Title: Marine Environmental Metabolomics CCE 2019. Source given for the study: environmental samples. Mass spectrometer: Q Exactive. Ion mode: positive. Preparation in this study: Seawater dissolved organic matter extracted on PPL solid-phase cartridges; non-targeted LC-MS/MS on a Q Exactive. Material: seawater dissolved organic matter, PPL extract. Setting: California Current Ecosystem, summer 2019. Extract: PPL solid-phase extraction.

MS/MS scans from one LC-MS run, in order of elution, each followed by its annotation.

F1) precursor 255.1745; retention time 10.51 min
[255.1741, 999] [C18H23O+ (precursor)]
[95.0861, 356] [C7H11+]
[81.0706, 259] [C6H9+]
[109.1016, 233] [C8H13+]
[197.1326, 155] [C15H17+ (C3H6O lost)]
[199.1117, 154] [C14H15O+ (C4H8 lost)]
[121.1015, 137]
[157.1014, 134] [C12H13+ (C6H10O lost)]
[123.1172, 127] [C9H15+]
[133.1014, 125]
[171.1170, 124] [C13H15+ (C5H8O lost)]
[119.0859, 123] [C9H11+]
[93.0704, 123] [C7H9+]
[195.1167, 120] [C15H15+ (C3H8O lost)]
[83.0862, 119] [C6H11+]
[237.1642, 108] [C18H21+ (H2O lost)]
[107.0859, 99] [C8H11+]
[213.1636, 98] [C16H21+ (C2H2O lost)]
[213.1279, 98] [C15H17O+ (C3H6 lost)]
[135.1171, 96] [C10H15+]
[105.0704, 87] [C8H9+]
[149.0963, 84] [C10H13O+]
[97.1017, 76] [C7H13+]
[137.1325, 76] [C10H17+]
[135.0807, 75] [C9H11O+]
[147.1171, 73] [C11H15+]
[159.1172, 66] [C12H15+ (C6H8O lost)]
[149.1327, 62] [C11H17+]
Assignment: The ion is C18H23O+. Estimated probability 1.00.

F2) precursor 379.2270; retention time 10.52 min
[133.1013, 999]
[119.0858, 145] [C9H11+]
[171.1169, 107] [C13H15+]
[241.1223, 96] [C16H17O2+]
[147.0806, 90] [C10H11O+]
[199.1118, 79] [C14H15O+]
[105.0703, 66] [C8H9+]
[227.1069, 57] [C15H15O2+]
[159.0806, 51] [C11H11O+]
[91.0547, 50] [C7H7+]
[379.2272, 46] [C25H31O3+ (precursor)]
[95.0497, 46] [C6H7O+]
[93.0705, 46] [C7H9+]
[213.1277, 43] [C15H17O+]
[145.1013, 41]
[131.0856, 40] [C10H11+]
[81.0705, 40]
[157.1012, 40]
[201.1274, 39]
[361.2173, 39]
[223.1119, 38]
[121.1016, 36]
[173.0964, 35]
[173.1328, 35]
[143.0856, 35]
[129.0183, 34]
[159.1170, 32]
[107.0859, 31]
Assignment: The ion is C25H31O3+. Estimated probability 0.99.

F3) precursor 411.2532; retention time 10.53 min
[133.1013, 999]
[119.0859, 927] [C9H11+]
[173.1326, 913] [C13H17+]
[145.1012, 858]
[95.0861, 828] [C7H11+]
[109.1016, 826] [C8H13+]
[107.0860, 823] [C8H11+]
[81.0705, 806] [C6H9+]
[121.1013, 770]
[93.0704, 688] [C7H9+]
[105.0702, 608] [C8H9+]
[171.1169, 599] [C13H15+]
[161.0961, 563] [C11H13O+]
[131.0856, 560] [C10H11+]
[379.2312, 528]
[95.0495, 525] [C6H7O+]
[157.1014, 497] [C12H13+]
[147.1167, 449] [C11H15+]
[199.1117, 436] [C14H15O+]
[159.1166, 426] [C12H15+]
[189.1269, 407] [C13H17O+]
[143.0855, 391] [C11H11+]
[109.0650, 387] [C7H9O+]
[173.0960, 381] [C12H13O+]
[135.0808, 377] [C9H11O+]
[221.1145, 376]
[175.1115, 369] [C12H15O+]
[137.0960, 367] [C9H13O+]
Assignment: The ion is C26H35O4+. Estimated probability 0.94.

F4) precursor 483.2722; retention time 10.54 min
[311.2581, 999] [C19H35O3+]
[155.0105, 252] [C3H8O5P+]
[98.9846, 135] [H4O4P+]
[83.0862, 126] [C6H11+]
[97.1017, 115] [C7H13+]
[447.2496, 109]
[121.1015, 49]
[237.2214, 44] [C16H29O+]
[81.0705, 42] [C6H9+]
[111.1172, 38]
[95.0860, 37]
[135.1169, 35]
[173.0211, 27]
[107.0860, 22]
[104.1074, 22]
[93.0704, 21]
Assignment: Ion C22H44O9P+, likely [M+H]+ of C22H43O9P; structure open. Estimated probability 0.99.

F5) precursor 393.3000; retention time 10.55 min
[163.1118, 999] [C11H15O+]
[121.1014, 893]
[181.1224, 817]
[107.0861, 773] [C8H11+]
[95.0862, 741] [C7H11+]
[81.0705, 705] [C6H9+]
[109.1016, 695] [C8H13+]
[139.1119, 619] [C9H15O+]
[119.0857, 561] [C9H11+]
[133.1011, 524]
[93.0704, 488] [C7H9+]
[83.0498, 483] [C5H7O+]
[145.1013, 447]
[375.2913, 389] [C24H39O3+ (H2O lost)]
[123.0809, 383] [C8H11O+]
[157.1012, 375] [C12H13+]
[149.0966, 346] [C10H13O+]
[147.1172, 336] [C11H15+]
[159.1169, 319] [C12H15+]
[105.0704, 296] [C8H9+]
[135.1172, 295] [C10H15+]
[97.1020, 288] [C7H13+]
[123.1172, 288] [C9H15+]
[173.1325, 284] [C13H17+]
[131.0857, 274] [C10H11+]
[95.0499, 262]
[83.0862, 251] [C6H11+]
[195.1742, 243]
Assignment: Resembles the [M+H]+ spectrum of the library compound (CC1(C(=O)O)CCC2(C)CCC3(C)C(=C2C1)CC(=O)C1C2(C)CCC(=O)C(C)(C)C2CCC13C, m/z 469.3312); the precursor differs by -C6H4. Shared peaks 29, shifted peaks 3. Formula C24H40O4, [M+H]+. The formula is firmer than the structure.

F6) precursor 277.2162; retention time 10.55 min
[277.2166, 999] [C18H29O2+ (precursor)]
[161.0962, 521] [C11H13O+]
[235.1693, 472] [C15H23O2+ (C3H6 lost)]
[203.1068, 394]
[221.1170, 327]
[95.0861, 267] [C7H11+]
[113.0965, 191] [C7H13O+]
[175.1118, 179] [C12H15O+]
[149.0963, 176] [C10H13O+]
[165.0548, 165]
[121.1016, 155]
[179.1067, 138] [C11H15O2+ (C7H14 lost)]
[107.0859, 136] [C8H11+]
[259.2058, 131] [C18H27O+ (H2O lost)]
[109.1015, 128] [C8H13+]
[119.0858, 125] [C9H11+]
[133.1013, 120]
[201.1638, 109] [C15H21+ (C3H8O2 lost)]
[105.0702, 105] [C8H9+]
[241.1954, 104] [C18H25+ (2 H2O lost)]
[81.0705, 99] [C6H9+]
[147.1169, 97] [C11H15+]
[93.0705, 92] [C7H9+]
[145.1011, 90]
[123.1168, 88] [C9H15+]
[135.1171, 84] [C10H15+]
[131.0857, 84] [C10H11+]
[185.1326, 72]
Assignment: The ion is C18H29O2+. Estimated probability 1.00.

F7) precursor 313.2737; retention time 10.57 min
[313.2737, 999] [C19H37O3+ (precursor)]
[95.0861, 362] [C7H11+]
[81.0706, 240] [C6H9+]
[91.0549, 231] [C7H7+]
[85.1018, 229] [C6H13+]
[109.1017, 212] [C8H13+]
[83.0862, 146] [C6H11+]
[119.0859, 110] [C9H11+]
[133.1013, 108]
[149.0237, 100]
[97.1016, 98] [C7H13+]
[105.0704, 94] [C8H9+]
[143.0860, 94]
[157.1015, 93]
[123.1170, 91] [C9H15+]
[159.1171, 89] [C12H15+]
[171.1169, 89]
[121.1015, 85]
[107.0858, 82] [C8H11+]
[145.1013, 75]
[93.0705, 75] [C7H9+]
[257.2477, 74] [C16H33O2+ (C3H4O lost)]
[253.1586, 71]
[149.0961, 71] [C10H13O+]
[109.0653, 71] [C7H9O+]
[169.1015, 66]
[197.1331, 64]
[147.1172, 63] [C11H15+]
Assignment: The ion is C19H37O3+. Estimated probability 0.93.

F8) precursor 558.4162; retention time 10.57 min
[159.1169, 999] [C12H15+]
[84.0450, 904] [C4H6NO+]
[145.1013, 540]
[102.0554, 460] [C4H8NO2+]
[157.1013, 448] [C12H13+]
[95.0860, 401] [C7H11+]
[81.0705, 377] [C6H9+]
[173.1326, 366] [C13H17+]
[439.3572, 349] [C30H47O2+]
[85.0290, 347] [C4H5O2+]
[379.3361, 300] [C28H43+]
[147.1169, 256] [C11H15+]
[109.1016, 251] [C8H13+]
[522.3941, 220] [C34H52NO3+ (2 H2O lost)]
[107.0859, 200] [C8H11+]
[161.1326, 198] [C12H17+]
[105.0703, 197] [C8H9+]
[135.1170, 193] [C10H15+]
[201.1275, 193] [C14H17O+]
[121.1014, 179]
[121.0651, 176] [C8H9O+]
[93.0704, 175] [C7H9+]
[171.1169, 166] [C13H15+]
[175.1483, 159] [C13H19+]
[131.0858, 147] [C10H11+]
[119.0858, 146] [C9H11+]
[302.1753, 136] [C18H24NO3+]
[421.3462, 131] [C30H45O+]
Assignment: The ion is C34H56NO5+. Estimated probability 0.96.

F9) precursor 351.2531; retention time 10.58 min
[319.2267, 999] [C20H31O3+ (CH4O lost)]
[133.1014, 394]
[149.0961, 325] [C10H13O+]
[121.1015, 308]
[119.0859, 282] [C9H11+]
[107.0861, 208] [C8H11+]
[95.0861, 208] [C7H11+]
[171.1169, 207] [C13H15+]
[109.1016, 205] [C8H13+]
[93.0705, 204] [C7H9+]
[81.0706, 200] [C6H9+]
[105.0703, 189] [C8H9+]
[157.1011, 187] [C12H13+]
[147.1170, 169] [C11H15+]
[163.1121, 157] [C11H15O+]
[145.1015, 153]
[135.1170, 151] [C10H15+]
[131.0858, 144] [C10H11+]
[109.0652, 131] [C7H9O+]
[135.0808, 130] [C9H11O+]
[181.1223, 123] [C11H17O2+]
[165.0916, 118] [C10H13O2+]
[91.0546, 117] [C7H7+]
[185.1325, 116] [C14H17+]
[137.0965, 112] [C9H13O+]
[197.1333, 109]
[199.1126, 107]
[189.1274, 107] [C13H17O+]
Assignment: Ion C21H35O4+, likely [M+H]+ of C21H34O4; structure open. Estimated probability 0.71.

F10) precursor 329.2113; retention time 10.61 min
[297.1847, 999] [C20H25O2+ (CH4O lost)]
[329.2113, 870] [C21H29O3+ (precursor)]
[213.1274, 408] [C15H17O+]
[105.0704, 407] [C8H9+]
[81.0706, 389] [C6H9+]
[143.0857, 375] [C11H11+]
[119.0859, 370] [C9H11+]
[159.1170, 357] [C12H15+]
[157.1013, 354] [C12H13+]
[145.1014, 346]
[93.0704, 341] [C7H9+]
[107.0859, 339] [C8H11+]
[131.0858, 337] [C10H11+]
[95.0861, 332] [C7H11+]
[91.0548, 326] [C7H7+]
[133.1015, 310]
[171.1170, 308] [C13H15+]
[79.0550, 297] [C6H7+]
[227.1798, 274] [C17H23+]
[185.1330, 273] [C14H17+]
[109.1015, 263] [C8H13+]
[155.0858, 256] [C12H11+]
[121.1016, 252]
[201.1275, 240] [C14H17O+]
[147.1171, 231] [C11H15+]
[173.0961, 225] [C12H13O+]
[129.0701, 222] [C10H9+]
[183.1166, 220] [C14H15+]
Assignment: The ion is C21H29O3+. Estimated probability 1.00.

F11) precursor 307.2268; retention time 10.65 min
[275.2008, 999] [C18H27O2+ (CH4O lost)]
[247.2058, 192] [C17H27O+ (C2H4O2 lost)]
[163.1120, 148] [C11H15O+]
[307.2299, 122] [C19H31O3+ (precursor)]
[107.0860, 111] [C8H11+]
[149.0963, 79] [C10H13O+]
[135.1170, 70] [C10H15+]
[147.1169, 69] [C11H15+]
[121.1015, 67]
[257.1900, 66] [C18H25O+ (CH6O2 lost)]
[109.1016, 61] [C8H13+]
[151.1119, 60] [C10H15O+]
[133.1014, 52]
[95.0862, 52] [C7H11+]
[191.1434, 47] [C13H19O+]
[119.0859, 46] [C9H11+]
[81.0706, 44] [C6H9+]
[177.1275, 42] [C12H17O+]
[173.1328, 41] [C13H17+]
[145.1015, 41]
[79.0550, 41] [C6H7+]
[175.1482, 39]
[159.1171, 37]
[135.0808, 36]
[229.1952, 35]
[137.0963, 35]
[105.0703, 35]
[93.0705, 33]
Assignment: Ion C19H31O3+, likely [M+H]+ of C19H30O3; structure open. Estimated probability 0.92.

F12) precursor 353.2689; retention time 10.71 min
[95.0861, 999] [C7H11+]
[109.1017, 672] [C8H13+]
[107.0860, 555] [C8H11+]
[317.2477, 540] [C21H33O2+ (2 H2O lost)]
[121.1016, 498]
[135.1171, 439] [C10H15+]
[119.0859, 421] [C9H11+]
[161.1325, 417] [C12H17+]
[133.1013, 402]
[137.1326, 385]
[81.0705, 380] [C6H9+]
[93.0705, 369] [C7H9+]
[335.2599, 339] [C21H35O3+ (H2O lost)]
[167.1068, 289]
[105.0703, 287] [C8H9+]
[145.1013, 284]
[173.0962, 274]
[149.1325, 257] [C11H17+]
[159.1170, 253] [C12H15+]
[175.1483, 253] [C13H19+]
[173.1328, 245] [C13H17+]
[147.1169, 229] [C11H15+]
[163.1479, 220]
[171.1166, 211] [C13H15+]
[149.0965, 209] [C10H13O+]
[123.1169, 203]
[165.0913, 199]
[191.1433, 196] [C13H19O+]
Assignment: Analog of PGE1 alcohol (CCCCCC(O)C=CC1C(O)CC(=O)C1CCCCCCCO); mass difference +12.0000, +C. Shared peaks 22, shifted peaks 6. Formula C21H36O4, [M+H]+. The scaffold is a hypothesis.
